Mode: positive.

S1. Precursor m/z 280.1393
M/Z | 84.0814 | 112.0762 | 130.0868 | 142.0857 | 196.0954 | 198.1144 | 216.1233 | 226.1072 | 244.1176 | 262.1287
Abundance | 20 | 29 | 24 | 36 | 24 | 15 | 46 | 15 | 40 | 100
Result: Ion C11H22NO7+, likely [M+H]+ of C11H21NO7; structure open. Retention 17 s.
Annotated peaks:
m/z 262.1287 C11H20NO6+
m/z 244.1176 C11H18NO5+
m/z 226.1072 C11H16NO4+
m/z 216.1233 C10H18NO4+
m/z 142.0857 C7H12NO2+
m/z 130.0868 C6H12NO2+
m/z 112.0762 C6H10NO+
m/z 84.0814 C5H10N+

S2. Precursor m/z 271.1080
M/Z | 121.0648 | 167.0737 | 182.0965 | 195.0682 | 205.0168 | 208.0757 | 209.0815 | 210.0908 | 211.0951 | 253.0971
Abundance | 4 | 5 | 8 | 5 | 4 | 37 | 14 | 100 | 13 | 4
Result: Ion C15H15N2O3+, likely [M+H]+ of C15H14N2O3; structure open. Retention 150 s.
Possible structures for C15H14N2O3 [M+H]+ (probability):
10,11-Dihydro-10,11-dihydroxycarbamazepine, NC(=O)N1c2ccccc2C(O)C(O)c2ccccc21: 11%
other: 89%
Annotated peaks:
m/z 210.0908 C14H12NO+
m/z 208.0757 C14H10NO+
m/z 182.0965 C13H12N+
m/z 121.0648 C8H9O+

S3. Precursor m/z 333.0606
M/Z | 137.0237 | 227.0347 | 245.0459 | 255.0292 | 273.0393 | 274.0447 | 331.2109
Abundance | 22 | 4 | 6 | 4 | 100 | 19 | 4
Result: Ion C16H13O8+, likely [M+H]+ of C16H12O8; structure open. Retention 166 s.
Possible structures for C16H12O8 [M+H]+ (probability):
COC(=O)C12Oc3cccc(O)c3C(=O)C1=C(O)OC=C(C)C2=O: 13%
COC1(C(=O)c2ccc(O)c(O)c2)Oc2cc(O)cc(O)c2C1=O: 4%
Xanthepinone, COC(=O)C1(O)C(=O)C(C)=COc2oc3cccc(O)c3c(=O)c21: 3%
other: 80%
Annotated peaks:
m/z 273.0393 C14H9O6+
m/z 137.0237 C7H5O3+

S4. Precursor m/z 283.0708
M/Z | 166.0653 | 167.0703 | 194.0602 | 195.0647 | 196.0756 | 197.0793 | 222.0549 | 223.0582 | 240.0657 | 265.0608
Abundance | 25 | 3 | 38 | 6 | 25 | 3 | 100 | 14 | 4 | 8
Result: [M+H]+ of C15H10N2O4; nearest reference c1(=O)[nH]c(=O)c2ccccc2n1-c1ccccc1C(=O)O, or a close isomer. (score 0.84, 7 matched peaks). Retention 167 s.
Annotated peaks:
m/z 265.0608 C15H9N2O3+
m/z 240.0657 C14H10NO3+
m/z 222.0549 C14H8NO2+
m/z 196.0756 C13H10NO+
m/z 194.0602 C13H8NO+
m/z 166.0653 C12H8N+

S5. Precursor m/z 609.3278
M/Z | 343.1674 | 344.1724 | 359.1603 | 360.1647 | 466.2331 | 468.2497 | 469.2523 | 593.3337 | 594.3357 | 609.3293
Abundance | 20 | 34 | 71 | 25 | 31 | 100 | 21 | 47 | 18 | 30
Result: Ion C33H45N4O7+, likely [M+H]+ of C33H44N4O7; structure open. Likely class: Tetrapyrroles and derivatives. Retention 168 s.
Possible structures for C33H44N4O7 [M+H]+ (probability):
C=CC1=C(C)C(Cc2[nH]c(Cc3[nH]c(CC4NC(=O)C(C)C4CCO)c(C)c3CCC(=O)O)c(CCC(=O)O)c2C)NC1=O: 15%
C=CC1=C(C)C(C(O)C2NC(=Cc3[nH]c(CC4NC(=O)C(C)C4CC)c(C)c3CCC(=O)O)C(CCC(=O)O)=C2C)NC1=O (in silico): 3%
other: 82%
Annotated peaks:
m/z 609.3293 precursor
m/z 468.2497 C26H34N3O5+
m/z 466.2331 C26H32N3O5+
m/z 359.1603 C19H23N2O5+
m/z 344.1724 C19H24N2O4+•
m/z 343.1674 C22H21N3O+•

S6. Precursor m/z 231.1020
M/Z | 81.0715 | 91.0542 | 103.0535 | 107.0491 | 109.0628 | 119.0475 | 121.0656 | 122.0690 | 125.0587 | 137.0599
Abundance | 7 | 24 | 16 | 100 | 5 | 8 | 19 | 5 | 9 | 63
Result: C14H14O3, seen as [M+H]+. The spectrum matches Dihydroresveratrol, c1(O)cc(O)cc(CCc2ccc(O)cc2)c1 (MSI level 2). Retention 170 s.
Annotated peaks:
m/z 137.0599 C8H9O2+
m/z 121.0656 C8H9O+
m/z 107.0491 C7H7O+ hydroxybenzyl
m/z 103.0535 C8H7+
m/z 91.0542 C7H7+ benzyl/tropylium

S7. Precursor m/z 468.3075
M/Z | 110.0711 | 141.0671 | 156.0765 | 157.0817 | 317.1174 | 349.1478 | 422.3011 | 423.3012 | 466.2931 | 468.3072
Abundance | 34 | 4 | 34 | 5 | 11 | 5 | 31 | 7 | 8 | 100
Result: The ion is C24H42N3O6+. Likely class: Carboxylic acids and derivatives. Retention 170 s.
Annotated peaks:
m/z 468.3072 precursor
m/z 422.3011 C23H40N3O4+
m/z 156.0765 C6H10N3O2+
m/z 110.0711 C5H8N3+

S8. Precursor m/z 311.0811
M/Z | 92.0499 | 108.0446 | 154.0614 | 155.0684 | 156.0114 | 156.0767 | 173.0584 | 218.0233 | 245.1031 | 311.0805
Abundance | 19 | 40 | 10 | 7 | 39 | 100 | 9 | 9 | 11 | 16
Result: The ion is C12H15N4O4S+. Likely class: Benzene and substituted derivatives. Retention 173 s.
Annotated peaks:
m/z 311.0805 precursor
m/z 245.1031 C12H13N4O2+
m/z 218.0233 C6H8N3O4S+
m/z 156.0767 C6H10N3O2+
m/z 156.0114 C6H6NO2S+
m/z 154.0614 C6H8N3O2+
m/z 108.0446 C6H6NO+
m/z 92.0499 C6H6N+

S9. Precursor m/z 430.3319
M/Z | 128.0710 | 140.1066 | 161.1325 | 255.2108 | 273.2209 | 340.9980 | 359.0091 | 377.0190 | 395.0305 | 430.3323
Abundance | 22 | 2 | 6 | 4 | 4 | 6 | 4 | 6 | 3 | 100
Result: The ion is C27H44NO3+. Retention 175 s.
Annotated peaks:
m/z 430.3323 precursor
m/z 273.2209 C19H29O+
m/z 255.2108 C19H27+
m/z 161.1325 C12H17+
m/z 140.1066 C8H14NO+
m/z 128.0710 C6H10NO2+

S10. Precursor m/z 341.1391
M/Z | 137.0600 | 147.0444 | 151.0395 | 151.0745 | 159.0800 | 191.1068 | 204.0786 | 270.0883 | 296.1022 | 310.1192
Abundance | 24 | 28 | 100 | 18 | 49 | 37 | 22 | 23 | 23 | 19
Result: The ion is C20H21O5+. Retention 178 s.
Possible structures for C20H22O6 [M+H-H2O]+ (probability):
pinoresinol, COc1cc(C2OCC3C(c4ccc(O)c(OC)c4)OCC23)ccc1O: 13%
other: 87%
Annotated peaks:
m/z 310.1192 C19H18O4+•
m/z 270.0883 C16H14O4+•
m/z 204.0786 C12H12O3+•
m/z 191.1068 C12H15O2+
m/z 159.0800 C11H11O+
m/z 151.0745 C9H11O2+
m/z 151.0395 C8H7O3+
m/z 147.0444 C9H7O2+
m/z 137.0600 C8H9O2+

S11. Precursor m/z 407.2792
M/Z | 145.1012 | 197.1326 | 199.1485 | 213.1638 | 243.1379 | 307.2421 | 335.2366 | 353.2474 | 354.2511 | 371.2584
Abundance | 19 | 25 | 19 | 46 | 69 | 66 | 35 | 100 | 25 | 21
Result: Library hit: 3-alpha-7-beta-12-keto; C24H38O5; [M+H]+; C1C(O)CCC2(C)C1CC(O)C1C2CC(=O)C2(C)C(C(C)CCC(=O)O)CCC12. Retention 198 s.
Annotated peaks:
m/z 371.2584 C24H35O3+
m/z 353.2474 C24H33O2+
m/z 335.2366 C24H31O+
m/z 307.2421 C23H31+
m/z 213.1638 C16H21+
m/z 199.1485 C15H19+
m/z 197.1326 C15H17+
m/z 145.1012 C11H13+

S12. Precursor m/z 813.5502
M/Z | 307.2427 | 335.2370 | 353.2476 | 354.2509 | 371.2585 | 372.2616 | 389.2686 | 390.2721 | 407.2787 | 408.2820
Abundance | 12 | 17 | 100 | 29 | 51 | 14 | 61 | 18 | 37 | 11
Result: The ion is C48H77O10+. Likely class: Steroids and steroid derivatives. Retention 199 s.
Annotated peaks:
m/z 407.2787 C24H39O5+
m/z 389.2686 C24H37O4+
m/z 371.2585 C24H35O3+
m/z 353.2476 C24H33O2+
m/z 335.2370 C24H31O+
m/z 307.2427 C23H31+

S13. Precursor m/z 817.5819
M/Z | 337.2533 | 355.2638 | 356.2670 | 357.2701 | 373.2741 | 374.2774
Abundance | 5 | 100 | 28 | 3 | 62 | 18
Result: The ion is C48H81O10+. Likely class: Steroids and steroid derivatives. Retention 211 s.
Annotated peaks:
m/z 373.2741 C24H37O3+
m/z 355.2638 C24H35O2+
m/z 337.2533 C24H33O+

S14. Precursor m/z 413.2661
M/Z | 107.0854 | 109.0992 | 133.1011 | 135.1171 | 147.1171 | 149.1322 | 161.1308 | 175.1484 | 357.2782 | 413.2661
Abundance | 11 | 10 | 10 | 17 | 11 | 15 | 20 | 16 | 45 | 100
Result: The ion is C24H38NaO4+. Likely class: Steroids and steroid derivatives. Retention 235 s.
Annotated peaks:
m/z 413.2661 precursor
m/z 175.1484 C13H19+
m/z 149.1322 C11H17+
m/z 147.1171 C11H15+
m/z 135.1171 C10H15+
m/z 133.1011 C10H13+
m/z 107.0854 C8H11+

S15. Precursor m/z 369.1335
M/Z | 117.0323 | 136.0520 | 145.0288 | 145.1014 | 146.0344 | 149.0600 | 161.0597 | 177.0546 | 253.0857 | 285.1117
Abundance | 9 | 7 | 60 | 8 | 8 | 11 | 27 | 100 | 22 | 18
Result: Level 3: C21H20O6 | [M+H]+ | curcumin or isomer | COc1cc(C=CC(=O)CC(=O)C=Cc2ccc(O)c(OC)c2)ccc1O Ambiguous: COc1cc(C=CC(=O)C=C(O)C=Cc2ccc(O)c(OC)c2)ccc1O fits too. Retention 236 s.
Annotated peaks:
m/z 285.1117 C17H17O4+
m/z 253.0857 C16H13O3+
m/z 177.0546 C10H9O3+
m/z 161.0597 C10H9O2+
m/z 149.0600 C9H9O2+
m/z 145.0288 C9H5O2+

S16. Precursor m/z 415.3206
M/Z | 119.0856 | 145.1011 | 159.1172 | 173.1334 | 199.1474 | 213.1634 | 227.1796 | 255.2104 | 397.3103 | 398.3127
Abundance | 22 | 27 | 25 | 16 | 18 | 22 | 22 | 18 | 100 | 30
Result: Putatively trihydroxycholestanoic acid (C27H46O5, [M+H-2H2O]+): C1(O)CC2CC(O)CCC2(C)C2CC(O)C3(C)C(C(C)CCCC(C)C(=O)O)CCC3C12. Belongs to Lipids and lipid-like molecules / Steroids and steroid derivatives. Retention 263 s.
Annotated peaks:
m/z 397.3103 C27H41O2+
m/z 255.2104 C19H27+
m/z 227.1796 C17H23+
m/z 213.1634 C16H21+
m/z 199.1474 C15H19+
m/z 173.1334 C13H17+
m/z 159.1172 C12H15+
m/z 145.1011 C11H13+
m/z 119.0856 C9H11+

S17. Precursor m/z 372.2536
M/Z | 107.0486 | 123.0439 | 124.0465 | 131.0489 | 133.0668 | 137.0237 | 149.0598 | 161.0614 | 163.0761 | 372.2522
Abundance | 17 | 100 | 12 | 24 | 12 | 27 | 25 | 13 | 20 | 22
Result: The ion is C23H34NO3+. Retention 276 s.
Annotated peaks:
m/z 372.2522 precursor
m/z 163.0761 C10H11O2+
m/z 149.0598 C9H9O2+
m/z 137.0237 C7H5O3+
m/z 131.0489 C9H7O+
m/z 123.0439 C7H7O2+
m/z 107.0486 C7H7O+

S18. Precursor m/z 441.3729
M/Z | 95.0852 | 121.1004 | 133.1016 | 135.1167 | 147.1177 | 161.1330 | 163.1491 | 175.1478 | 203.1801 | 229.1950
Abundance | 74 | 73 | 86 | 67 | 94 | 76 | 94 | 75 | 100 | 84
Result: The ion is C30H49O2+. Likely class: Prenol lipids. Retention 339 s.
Annotated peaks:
m/z 229.1950 C17H25+
m/z 203.1801 C15H23+
m/z 175.1478 C13H19+
m/z 163.1491 C12H19+
m/z 161.1330 C12H17+
m/z 147.1177 C11H15+
m/z 135.1167 C10H15+
m/z 133.1016 C10H13+
m/z 121.1004 C9H13+
m/z 95.0852 C7H11+

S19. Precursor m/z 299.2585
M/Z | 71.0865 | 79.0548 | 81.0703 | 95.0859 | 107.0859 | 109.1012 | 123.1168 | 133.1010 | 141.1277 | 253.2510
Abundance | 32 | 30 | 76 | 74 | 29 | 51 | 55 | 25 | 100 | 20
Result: The ion is C18H35O3+. Likely class: Fatty Acyls. Retention 343 s.
Annotated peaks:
m/z 141.1277 C9H17O+
m/z 133.1010 C10H13+
m/z 123.1168 C9H15+
m/z 109.1012 C8H13+
m/z 107.0859 C8H11+
m/z 95.0859 C7H11+
m/z 81.0703 C6H9+
m/z 79.0548 C6H7+
m/z 71.0865 C5H11+

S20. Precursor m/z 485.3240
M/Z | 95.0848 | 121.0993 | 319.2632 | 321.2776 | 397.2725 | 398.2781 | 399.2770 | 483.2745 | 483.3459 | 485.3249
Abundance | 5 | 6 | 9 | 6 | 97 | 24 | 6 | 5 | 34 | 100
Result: Ion C28H46NaO5+, likely [M+Na]+ of C28H46O5; structure open. Retention 354 s.
Possible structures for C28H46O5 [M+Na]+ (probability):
CCCC(=O)OC1CCC2(C)C(C1)CC(O)C1C2CCC2(C)C(C(C)CCC(=O)O)CCC12 (in silico): 6%
CC(CCC(=O)OCC=CCO)C1CCC2C3CCC4CC(O)CCC4(C)C3CC(O)C12C: 4%
CCCC(=O)OC1CCC2(C)C(CCC3C2CC(O)C2(C)C(C(C)CCC(=O)O)CCC32)C1 (in silico): 4%
other: 86%
Annotated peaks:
m/z 485.3249 precursor
m/z 321.2776 C19H38NaO2+
m/z 319.2632 C21H35O2+
m/z 95.0848 C7H11+

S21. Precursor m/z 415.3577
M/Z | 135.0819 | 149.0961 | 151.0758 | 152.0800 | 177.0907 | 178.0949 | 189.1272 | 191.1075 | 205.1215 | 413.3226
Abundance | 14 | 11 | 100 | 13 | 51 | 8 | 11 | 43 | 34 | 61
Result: The ion is C28H47O2+. Retention 391 s.
Possible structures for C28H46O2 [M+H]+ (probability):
CC(C)=CCCC(C)CCCC(C)CCCC1(C)CCc2cc(O)c(C)c(C)c2O1: 14%
CC(C)=CCCC(C)CCCC(C)CCCC1(C)CCc2c(C)c(O)cc(C)c2O1: 7%
other: 79%
Annotated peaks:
m/z 205.1215 C13H17O2+
m/z 191.1075 C12H15O2+
m/z 189.1272 C13H17O+
m/z 177.0907 C11H13O2+
m/z 151.0758 C9H11O2+
m/z 149.0961 C10H13O+

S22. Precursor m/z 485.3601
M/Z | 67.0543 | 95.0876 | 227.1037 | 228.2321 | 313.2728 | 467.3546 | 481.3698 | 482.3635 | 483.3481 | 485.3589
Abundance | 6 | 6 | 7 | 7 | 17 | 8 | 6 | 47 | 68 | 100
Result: No confident match or formula. Retention 425 s.

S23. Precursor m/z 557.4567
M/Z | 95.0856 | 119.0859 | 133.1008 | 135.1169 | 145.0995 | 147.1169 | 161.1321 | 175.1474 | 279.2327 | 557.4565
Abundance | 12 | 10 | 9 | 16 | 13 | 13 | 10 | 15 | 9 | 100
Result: The ion is C36H61O4+. Retention 471 s.
Annotated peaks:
m/z 557.4565 precursor
m/z 279.2327 C18H31O2+
m/z 175.1474 C13H19+
m/z 161.1321 C12H17+
m/z 147.1169 C11H15+
m/z 135.1169 C10H15+
m/z 133.1008 C10H13+
m/z 119.0859 C9H11+
m/z 95.0856 C7H11+

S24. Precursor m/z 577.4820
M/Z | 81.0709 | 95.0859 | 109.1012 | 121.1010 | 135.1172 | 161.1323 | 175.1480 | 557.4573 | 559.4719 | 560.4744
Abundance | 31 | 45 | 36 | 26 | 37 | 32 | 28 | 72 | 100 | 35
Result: Tentative composition C36H65O5+. Retention 490 s.
Annotated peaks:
m/z 559.4719 C36H63O4+
m/z 175.1480 C13H19+
m/z 161.1323 C12H17+
m/z 135.1172 C10H15+
m/z 121.1010 C9H13+
m/z 109.1012 C8H13+
m/z 95.0859 C7H11+
m/z 81.0709 C6H9+

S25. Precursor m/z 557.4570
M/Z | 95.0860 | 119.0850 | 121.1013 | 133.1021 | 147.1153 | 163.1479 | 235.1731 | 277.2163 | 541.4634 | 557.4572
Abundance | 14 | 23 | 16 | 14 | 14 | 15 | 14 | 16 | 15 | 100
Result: The ion is C36H61O4+. Retention 502 s.
Annotated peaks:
m/z 557.4572 precursor
m/z 277.2163 C18H29O2+
m/z 163.1479 C12H19+
m/z 133.1021 C10H13+
m/z 121.1013 C9H13+
m/z 119.0850 C9H11+
m/z 95.0860 C7H11+
